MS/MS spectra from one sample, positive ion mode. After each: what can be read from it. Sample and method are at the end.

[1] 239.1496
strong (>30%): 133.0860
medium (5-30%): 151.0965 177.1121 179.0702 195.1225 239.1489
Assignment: [M+H]+ of C10H22O6: pentaethylene glycol, OCCOCCOCCOCCOCCO. Likely class: Organooxygen compounds. Estimated probability 0.93. It comes off at 3.1 min.
Candidates for C10H22O6 [M+H]+, with the chance of each: 0.93 pentaethylene glycol, OCCOCCOCCOCCOCCO; 0.07 other
Annotated peaks: 133.0860 C6H13O3+ (*CCOCCOCCO); 151.0965 C6H15O4+ (*OCCOCCOCCO); 177.1121 C8H17O4+ (*CCOCCOCCOCCO); 195.1225 C8H19O5+; 239.1489 C10H23O6+ precursor

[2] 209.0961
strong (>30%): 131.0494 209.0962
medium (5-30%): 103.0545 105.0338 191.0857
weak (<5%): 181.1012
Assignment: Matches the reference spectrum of Chalcone. Formula C15H12O, ion [M+H]+, structure O=C(C=Cc1ccccc1)c1ccccc1. Belongs to Linear 1,3-diarylpropanoids. It comes off at 8.1 min.
Annotated peaks: 103.0545 C8H7+ (*C=Cc1ccccc1); 105.0338 C7H5O+ benzoyl; 131.0494 C9H7O+; 181.1012 C14H13+; 191.0857 C15H11+; 209.0962 C15H13O+ precursor

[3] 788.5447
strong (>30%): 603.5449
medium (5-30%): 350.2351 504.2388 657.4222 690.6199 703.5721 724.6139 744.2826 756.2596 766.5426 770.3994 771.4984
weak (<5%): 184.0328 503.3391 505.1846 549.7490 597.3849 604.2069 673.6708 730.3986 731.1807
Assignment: C42H79NO10P+; most likely C42H78NO10P as [M+H]+. No structure assigned. Likely class: Glycerophospholipids. Estimated probability 1.00. It comes off at 7.4 min.
Annotated peaks: 504.2388 C23H39NO9P+

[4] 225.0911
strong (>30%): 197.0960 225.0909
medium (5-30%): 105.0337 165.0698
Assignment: Ion formula C15H13O2+; adduct and structure open. Estimated probability 1.00. It comes off at 8.0 min.
Annotated peaks: 105.0337 C7H5O+; 165.0698 C13H9+; 197.0960 C14H13O+; 225.0909 C15H13O2+ precursor

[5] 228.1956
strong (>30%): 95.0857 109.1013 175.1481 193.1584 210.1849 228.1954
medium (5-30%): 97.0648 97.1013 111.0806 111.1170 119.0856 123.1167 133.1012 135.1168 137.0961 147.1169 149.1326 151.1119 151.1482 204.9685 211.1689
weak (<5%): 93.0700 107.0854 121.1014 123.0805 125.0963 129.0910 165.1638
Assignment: Ion formula C13H26NO2+; adduct and structure open. Likely class: Fatty Acyls. Estimated probability 1.00. It comes off at 5.1 min.
Annotated peaks: 93.0700 C7H9+; 95.0857 C7H11+; 97.0648 C6H9O+; 97.1013 C7H13+; 107.0854 C8H11+; 109.1013 C8H13+; 111.0806 C7H11O+; 111.1170 C8H15+; 119.0856 C9H11+; 121.1014 C9H13+; 123.0805 C8H11O+; 123.1167 C9H15+; 125.0963 C8H13O+; 129.0910 C7H13O2+; 133.1012 C10H13+; 135.1168 C10H15+; 147.1169 C11H15+; 149.1326 C11H17+; 151.1119 C10H15O+; 151.1482 C11H19+; 175.1481 C13H19+; 193.1584 C13H21O+; 210.1849 C13H24NO+; 211.1689 C13H23O2+; 228.1954 C13H26NO2+ precursor

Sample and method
Sample origin: Homo sapiens
Instrument: LTQ Orbitrap Velos
Strain: Calu-3
Extract: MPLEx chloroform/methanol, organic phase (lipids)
Material: cultured lung cells, lipid extract
Time: 12 h
Treatment: pandemic H1N1 influenza virus (Cal04)
Method: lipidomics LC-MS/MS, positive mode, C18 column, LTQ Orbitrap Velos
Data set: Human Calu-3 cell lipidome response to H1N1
Keywords: omics, lipidomics, H7N9
Accession: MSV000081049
